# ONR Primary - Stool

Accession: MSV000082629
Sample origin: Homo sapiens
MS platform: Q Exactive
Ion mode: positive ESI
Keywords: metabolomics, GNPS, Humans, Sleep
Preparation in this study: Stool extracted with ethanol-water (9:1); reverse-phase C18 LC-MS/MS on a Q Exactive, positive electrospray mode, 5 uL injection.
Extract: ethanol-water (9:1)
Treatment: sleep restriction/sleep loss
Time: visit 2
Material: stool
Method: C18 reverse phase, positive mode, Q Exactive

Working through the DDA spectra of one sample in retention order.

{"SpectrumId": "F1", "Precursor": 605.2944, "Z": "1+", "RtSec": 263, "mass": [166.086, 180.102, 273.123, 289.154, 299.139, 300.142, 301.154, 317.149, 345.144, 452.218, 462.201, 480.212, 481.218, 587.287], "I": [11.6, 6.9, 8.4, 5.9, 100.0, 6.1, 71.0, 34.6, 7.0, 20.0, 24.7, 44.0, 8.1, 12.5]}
Ion C33H41N4O7+, likely [M+H]+ of C33H40N4O7; structure open. Likely class: Tetrapyrroles and derivatives.
Peak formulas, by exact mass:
  587.287 C33H39N4O6+ loss of H2O
  480.212 C26H30N3O6+
  462.201 C26H28N3O5+
  452.218 C25H30N3O5+
  345.144 C18H21N2O5+
  317.149 C17H21N2O4+
  301.154 C17H21N2O3+
  299.139 C17H19N2O3+
  289.154 C16H21N2O3+
  273.123 C15H17N2O3+
  180.102 C10H14NO2+
  166.086 C9H12NO2+

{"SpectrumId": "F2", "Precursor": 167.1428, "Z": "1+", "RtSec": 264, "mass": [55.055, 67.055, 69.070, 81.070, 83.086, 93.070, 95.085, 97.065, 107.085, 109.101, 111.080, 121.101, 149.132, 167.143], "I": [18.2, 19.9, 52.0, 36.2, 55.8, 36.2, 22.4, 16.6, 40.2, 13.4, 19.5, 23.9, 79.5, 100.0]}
The ion is C11H19O+.
Peak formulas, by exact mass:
  167.143 precursor
  149.132 C11H17+ loss of H2O
  111.080 C7H11O+ loss of C4H8
  109.101 C8H13+ loss of C3H6O
  107.085 C8H11+ loss of C3H8O
  97.065 C6H9O+ loss of C5H10
  95.085 C7H11+ loss of C4H8O
  93.070 C7H9+ loss of C4H10O
  83.086 C6H11+ loss of C5H8O
  81.070 C6H9+ loss of C5H10O
  69.070 C5H9+ loss of C6H10O
  67.055 C5H7+
  55.055 C4H7+

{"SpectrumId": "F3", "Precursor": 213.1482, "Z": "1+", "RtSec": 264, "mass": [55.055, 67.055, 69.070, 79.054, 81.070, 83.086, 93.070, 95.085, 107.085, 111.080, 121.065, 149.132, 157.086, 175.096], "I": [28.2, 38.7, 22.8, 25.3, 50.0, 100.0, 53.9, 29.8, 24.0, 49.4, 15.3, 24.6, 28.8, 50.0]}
The ion is C12H21O3+.
Peak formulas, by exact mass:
  157.086 C8H13O3+ loss of C4H8
  149.132 C11H17+ loss of CH2O2 + H2O
  111.080 C7H11O+
  107.085 C8H11+
  95.085 C7H11+
  93.070 C7H9+
  83.086 C6H11+
  81.070 C6H9+
  79.054 C6H7+
  69.070 C5H9+
  67.055 C5H7+
  55.055 C4H7+

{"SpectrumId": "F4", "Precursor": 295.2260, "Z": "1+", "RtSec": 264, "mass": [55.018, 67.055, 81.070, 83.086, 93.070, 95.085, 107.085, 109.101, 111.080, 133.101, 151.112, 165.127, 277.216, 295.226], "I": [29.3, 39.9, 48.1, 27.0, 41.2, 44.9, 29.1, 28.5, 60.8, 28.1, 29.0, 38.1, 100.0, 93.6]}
The ion is C18H31O3+.
Peak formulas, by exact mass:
  295.226 precursor
  277.216 C18H29O2+ loss of H2O
  165.127 C11H17O+
  151.112 C10H15O+
  133.101 C10H13+
  111.080 C7H11O+
  109.101 C8H13+
  107.085 C8H11+
  95.085 C7H11+
  93.070 C7H9+
  83.086 C6H11+
  81.070 C6H9+
  67.055 C5H7+
  55.018 C3H3O+

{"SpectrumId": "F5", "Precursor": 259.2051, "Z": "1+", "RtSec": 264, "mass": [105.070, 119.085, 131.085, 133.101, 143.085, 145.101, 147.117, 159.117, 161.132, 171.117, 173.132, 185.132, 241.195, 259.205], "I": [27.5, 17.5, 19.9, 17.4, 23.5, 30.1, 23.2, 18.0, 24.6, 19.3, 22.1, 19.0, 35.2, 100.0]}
The ion is C18H27O+. Likely class: Fatty Acyls.
Peak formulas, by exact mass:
  259.205 precursor
  241.195 C18H25+ loss of H2O
  185.132 C14H17+ loss of C4H10O
  173.132 C13H17+ loss of C5H10O
  171.117 C13H15+ loss of C5H12O
  161.132 C12H17+ loss of C6H10O
  159.117 C12H15+
  147.117 C11H15+
  145.101 C11H13+
  143.085 C11H11+
  133.101 C10H13+
  131.085 C10H11+
  119.085 C9H11+
  105.070 C8H9+

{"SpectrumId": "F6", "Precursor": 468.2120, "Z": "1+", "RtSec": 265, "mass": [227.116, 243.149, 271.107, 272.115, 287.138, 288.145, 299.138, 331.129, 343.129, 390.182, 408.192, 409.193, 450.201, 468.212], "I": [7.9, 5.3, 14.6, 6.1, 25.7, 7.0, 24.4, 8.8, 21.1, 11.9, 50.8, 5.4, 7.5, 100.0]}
Ion C25H30N3O6+, likely [M+H]+ of C25H29N3O6; structure open. Likely class: Tetrapyrroles and derivatives.
Structure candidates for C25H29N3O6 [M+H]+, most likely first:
  0.10 CCC1=C(C)C(=Cc2[nH]c(C=C3NC(=O)C(C)=C3CCC(=O)O)c(CCC(=O)O)c2C)NC1=O (in silico)
  0.03 CCC1=C(C)C(=O)NC1=Cc1[nH]c(C=C2NC(=O)C(C)=C2CCC(=O)O)c(CCC(=O)O)c1C (in silico)
  0.87 not listed
Peak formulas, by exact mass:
  468.212 precursor
  450.201 C25H28N3O5+ loss of H2O
  408.192 C23H26N3O4+ loss of C2H4O2
  390.182 C23H24N3O3+ loss of C2H6O3
  343.129 C18H19N2O5+
  331.129 C17H19N2O5+
  299.138 C17H19N2O3+
  287.138 C16H19N2O3+
  272.115 C15H16N2O3+•
  271.107 C15H15N2O3+
  243.149 C15H19N2O+
  227.116 C11H17NO4+•

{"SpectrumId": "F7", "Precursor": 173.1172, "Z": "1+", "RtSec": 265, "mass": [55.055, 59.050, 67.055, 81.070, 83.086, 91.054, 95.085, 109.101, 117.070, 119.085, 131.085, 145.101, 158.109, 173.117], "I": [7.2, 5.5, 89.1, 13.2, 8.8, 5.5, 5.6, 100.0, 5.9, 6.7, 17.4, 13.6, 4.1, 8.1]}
Ion C9H17O3+, likely [M+H]+ of C9H16O3; structure open.
Structure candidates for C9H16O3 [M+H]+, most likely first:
  0.12 FA 9:1+1O, O=CCCCCCCCC(=O)O
  0.88 not listed
Peak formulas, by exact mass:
  173.117 precursor
  119.085 C9H11+ loss of 3 H2O
  109.101 C8H13+ loss of CH2O2 + H2O
  95.085 C7H11+ loss of C2H6O3
  91.054 C7H7+ loss of C2H10O3
  83.086 C6H11+ loss of C3H6O3
  81.070 C6H9+ loss of C3H8O3
  67.055 C5H7+
  59.050 C3H7O+
  55.055 C4H7+

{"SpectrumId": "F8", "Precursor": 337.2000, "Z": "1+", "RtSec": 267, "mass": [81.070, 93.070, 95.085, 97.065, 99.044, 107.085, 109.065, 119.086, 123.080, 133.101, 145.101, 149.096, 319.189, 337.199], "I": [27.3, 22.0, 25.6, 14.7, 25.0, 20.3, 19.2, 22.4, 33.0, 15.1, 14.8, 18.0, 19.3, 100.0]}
Tentative composition C19H29O5+. This ion alone may not settle the call.
Peak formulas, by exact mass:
  337.199 precursor
  319.189 C19H27O4+ loss of H2O
  149.096 C10H13O+
  145.101 C11H13+
  133.101 C10H13+
  123.080 C8H11O+
  119.086 C9H11+
  109.065 C7H9O+
  107.085 C8H11+
  99.044 C5H7O2+
  97.065 C6H9O+
  95.085 C7H11+
  93.070 C7H9+
  81.070 C6H9+

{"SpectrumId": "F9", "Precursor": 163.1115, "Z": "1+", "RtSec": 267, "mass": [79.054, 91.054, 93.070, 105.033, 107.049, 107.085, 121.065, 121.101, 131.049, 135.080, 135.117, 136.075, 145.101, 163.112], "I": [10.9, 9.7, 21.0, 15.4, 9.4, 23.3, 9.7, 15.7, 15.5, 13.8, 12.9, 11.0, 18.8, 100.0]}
The ion is C11H15O+.
Peak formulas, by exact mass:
  163.112 precursor
  145.101 C11H13+ loss of H2O
  135.117 C10H15+ loss of CO
  135.080 C9H11O+ loss of C2H4
  121.065 C8H9O+ loss of C3H6
  107.085 C8H11+ loss of C3H4O
  107.049 C7H7O+ loss of C4H8
  105.033 C7H5O+ loss of C4H10
  93.070 C7H9+ loss of C4H6O
  91.054 C7H7+ loss of C4H8O
  79.054 C6H7+ loss of C5H8O

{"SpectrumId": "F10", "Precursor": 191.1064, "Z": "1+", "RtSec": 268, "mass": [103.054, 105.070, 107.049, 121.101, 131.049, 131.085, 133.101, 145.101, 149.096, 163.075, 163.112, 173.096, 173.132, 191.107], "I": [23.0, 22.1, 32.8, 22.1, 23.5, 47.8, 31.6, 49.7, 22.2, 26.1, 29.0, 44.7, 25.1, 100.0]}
The ion is C12H15O2+.
Peak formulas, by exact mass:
  191.107 precursor
  173.096 C12H13O+ loss of H2O
  163.112 C11H15O+ loss of CO
  163.075 C10H11O2+ loss of C2H4
  149.096 C10H13O+ loss of C2H2O
  145.101 C11H13+ loss of CH2O2
  133.101 C10H13+ loss of C2H2O2
  131.085 C10H11+ loss of C2H4O2
  131.049 C9H7O+ loss of C3H8O
  107.049 C7H7O+ loss of C5H8O
  105.070 C8H9+ loss of C4H6O2
  103.054 C8H7+ loss of C4H8O2

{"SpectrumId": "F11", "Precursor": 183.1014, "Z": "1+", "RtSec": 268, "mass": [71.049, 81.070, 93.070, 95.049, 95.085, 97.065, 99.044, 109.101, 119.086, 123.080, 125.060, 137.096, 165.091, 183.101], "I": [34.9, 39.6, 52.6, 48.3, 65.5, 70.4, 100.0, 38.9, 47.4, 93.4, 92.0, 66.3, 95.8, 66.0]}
The ion is C10H15O3+.
Peak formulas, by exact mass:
  183.101 precursor
  165.091 C10H13O2+ loss of H2O
  137.096 C9H13O+ loss of CH2O2
  125.060 C7H9O2+ loss of C3H6O
  123.080 C8H11O+ loss of C2H4O2
  119.086 C9H11+ loss of CH2O2 + H2O
  109.101 C8H13+ loss of C2H2O3
  99.044 C5H7O2+ loss of C5H8O
  97.065 C6H9O+ loss of C4H6O2
  95.085 C7H11+ loss of C3H4O3
  95.049 C6H7O+ loss of C4H8O2
  93.070 C7H9+ loss of C3H6O3
  81.070 C6H9+
  71.049 C4H7O+

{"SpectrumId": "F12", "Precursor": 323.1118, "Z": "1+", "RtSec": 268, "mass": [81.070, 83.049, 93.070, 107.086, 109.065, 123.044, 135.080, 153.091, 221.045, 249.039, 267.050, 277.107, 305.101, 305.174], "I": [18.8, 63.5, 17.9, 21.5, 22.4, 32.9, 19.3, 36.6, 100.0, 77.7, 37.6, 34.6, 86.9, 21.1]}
The ion is C16H19O7+.
Peak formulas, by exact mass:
  305.101 C16H17O6+ loss of H2O
  277.107 C15H17O5+ loss of CH2O2
  267.050 C12H11O7+ loss of C4H8
  249.039 C12H9O6+ loss of C4H10O
  221.045 C11H9O5+
  153.091 C9H13O2+
  135.080 C9H11O+
  123.044 C7H7O2+
  109.065 C7H9O+
  107.086 C8H11+
  93.070 C7H9+
  83.049 C5H7O+
  81.070 C6H9+

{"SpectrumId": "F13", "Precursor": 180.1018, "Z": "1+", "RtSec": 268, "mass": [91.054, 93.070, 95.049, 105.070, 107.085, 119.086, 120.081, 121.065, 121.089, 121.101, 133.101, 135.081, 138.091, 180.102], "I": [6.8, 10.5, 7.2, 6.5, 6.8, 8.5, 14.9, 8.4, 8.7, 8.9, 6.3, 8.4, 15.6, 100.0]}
The ion is C10H14NO2+.
Peak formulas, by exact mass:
  180.102 precursor
  138.091 C8H12NO+ loss of C2H2O
  135.081 C9H11O+ loss of CH3NO
  121.065 C8H9O+ loss of C2H5NO
  120.081 C8H10N+ loss of C2H4O2
  119.086 C9H11+ loss of CH3NO2
  107.085 C8H11+ loss of C2H3NO2
  105.070 C8H9+ loss of C2H5NO2
  95.049 C6H7O+ loss of C4H7NO
  93.070 C7H9+ loss of C3H5NO2
  91.054 C7H7+ loss of C3H7NO2

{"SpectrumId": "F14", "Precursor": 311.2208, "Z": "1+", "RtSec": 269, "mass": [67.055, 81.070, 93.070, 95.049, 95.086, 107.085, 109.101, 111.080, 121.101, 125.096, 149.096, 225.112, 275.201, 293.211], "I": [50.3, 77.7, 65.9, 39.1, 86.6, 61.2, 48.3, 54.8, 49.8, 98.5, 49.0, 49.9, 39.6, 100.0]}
The ion is C18H31O4+.
Peak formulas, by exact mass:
  293.211 C18H29O3+ loss of H2O
  275.201 C18H27O2+ loss of 2 H2O
  225.112 C12H17O4+ loss of C6H14
  149.096 C10H13O+
  125.096 C8H13O+
  111.080 C7H11O+
  109.101 C8H13+
  107.085 C8H11+
  95.086 C7H11+
  95.049 C6H7O+
  93.070 C7H9+
  81.070 C6H9+
  67.055 C5H7+

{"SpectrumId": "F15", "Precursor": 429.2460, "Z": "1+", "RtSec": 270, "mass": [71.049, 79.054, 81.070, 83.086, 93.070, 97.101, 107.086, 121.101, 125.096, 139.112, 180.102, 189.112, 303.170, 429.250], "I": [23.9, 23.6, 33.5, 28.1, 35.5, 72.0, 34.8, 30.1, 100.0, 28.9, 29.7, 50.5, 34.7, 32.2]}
Ion C22H37O8+, likely [M+H]+ of C22H36O8; structure open.
Peak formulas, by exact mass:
  429.250 precursor
  189.112 C9H17O4+
  139.112 C9H15O+
  125.096 C8H13O+
  107.086 C8H11+
  97.101 C7H13+
  93.070 C7H9+
  83.086 C6H11+
  81.070 C6H9+
  79.054 C6H7+
  71.049 C4H7O+

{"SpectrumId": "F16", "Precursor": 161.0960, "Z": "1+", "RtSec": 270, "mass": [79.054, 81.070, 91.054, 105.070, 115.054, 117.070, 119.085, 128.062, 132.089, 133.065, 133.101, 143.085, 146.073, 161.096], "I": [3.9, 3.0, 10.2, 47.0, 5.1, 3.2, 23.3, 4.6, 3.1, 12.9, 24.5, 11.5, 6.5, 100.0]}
The ion is C11H13O+. Possibly formed in the source.
Peak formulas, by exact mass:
  161.096 precursor
  146.073 C10H10O+•
  143.085 C11H11+ loss of H2O
  133.101 C10H13+ loss of CO
  133.065 C9H9O+ loss of C2H4
  119.085 C9H11+ loss of C2H2O
  117.070 C9H9+ loss of C2H4O
  115.054 C9H7+ loss of C2H6O
  105.070 C8H9+ loss of C3H4O
  91.054 C7H7+ loss of C4H6O
  81.070 C6H9+ loss of C5H4O
  79.054 C6H7+ loss of C5H6O

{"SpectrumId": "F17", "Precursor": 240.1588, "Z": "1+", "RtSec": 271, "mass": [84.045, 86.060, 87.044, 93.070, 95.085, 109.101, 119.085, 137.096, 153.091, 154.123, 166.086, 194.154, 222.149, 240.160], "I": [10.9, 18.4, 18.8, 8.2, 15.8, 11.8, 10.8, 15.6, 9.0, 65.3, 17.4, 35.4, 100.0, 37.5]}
Ion C13H22NO3+, likely [M+H]+ of C13H21NO3; structure open.
Peak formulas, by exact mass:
  240.160 precursor
  222.149 C13H20NO2+ loss of H2O
  194.154 C12H20NO+ loss of CH2O2
  166.086 C9H12NO2+ loss of C4H10O
  154.123 C9H16NO+ loss of C4H6O2
  153.091 C9H13O2+ loss of C4H9NO
  137.096 C9H13O+
  119.085 C9H11+
  109.101 C8H13+
  95.085 C7H11+
  93.070 C7H9+
  87.044 C4H7O2+
  86.060 C4H8NO+
  84.045 C4H6NO+

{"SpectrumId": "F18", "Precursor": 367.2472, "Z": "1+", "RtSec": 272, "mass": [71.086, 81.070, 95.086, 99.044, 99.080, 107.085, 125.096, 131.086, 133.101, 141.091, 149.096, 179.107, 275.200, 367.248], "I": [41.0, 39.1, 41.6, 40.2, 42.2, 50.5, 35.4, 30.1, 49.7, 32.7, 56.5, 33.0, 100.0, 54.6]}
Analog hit: FA 18:2;O3 | [M+H-H2O]+ | delta +56.0262 | +C3H4O. Ion formula C21H35O5+. Treat the relationship as a lead only.
Peak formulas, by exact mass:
  367.248 precursor
  275.200 C18H27O2+ loss of C3H8O3
  179.107 C11H15O2+
  149.096 C10H13O+
  133.101 C10H13+
  131.086 C10H11+
  125.096 C8H13O+
  107.085 C8H11+
  95.086 C7H11+
  81.070 C6H9+

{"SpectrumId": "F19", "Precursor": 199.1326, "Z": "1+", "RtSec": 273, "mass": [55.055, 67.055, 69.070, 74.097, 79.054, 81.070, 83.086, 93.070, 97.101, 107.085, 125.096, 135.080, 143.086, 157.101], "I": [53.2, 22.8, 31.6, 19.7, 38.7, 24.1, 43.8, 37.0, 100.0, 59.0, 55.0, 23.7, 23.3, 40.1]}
The ion is C11H19O3+.
Peak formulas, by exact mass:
  135.080 C9H11O+ loss of C2H8O2
  125.096 C8H13O+ loss of C3H6O2
  107.085 C8H11+ loss of C3H8O3
  97.101 C7H13+
  93.070 C7H9+
  83.086 C6H11+
  81.070 C6H9+
  79.054 C6H7+
  69.070 C5H9+
  67.055 C5H7+
  55.055 C4H7+

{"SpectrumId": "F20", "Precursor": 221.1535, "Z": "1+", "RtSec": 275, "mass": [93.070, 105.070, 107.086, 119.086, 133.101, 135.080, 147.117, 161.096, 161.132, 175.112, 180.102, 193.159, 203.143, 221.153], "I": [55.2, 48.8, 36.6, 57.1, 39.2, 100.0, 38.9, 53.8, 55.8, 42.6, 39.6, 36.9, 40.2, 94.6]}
The ion is C14H21O2+.
Peak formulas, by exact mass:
  221.153 precursor
  203.143 C14H19O+ loss of H2O
  193.159 C13H21O+ loss of CO
  175.112 C12H15O+ loss of C2H6O
  161.132 C12H17+ loss of C2H4O2
  161.096 C11H13O+ loss of C3H8O
  147.117 C11H15+ loss of C3H6O2
  135.080 C9H11O+ loss of C5H10O
  133.101 C10H13+ loss of C4H8O2
  119.086 C9H11+
  107.086 C8H11+
  105.070 C8H9+
  93.070 C7H9+
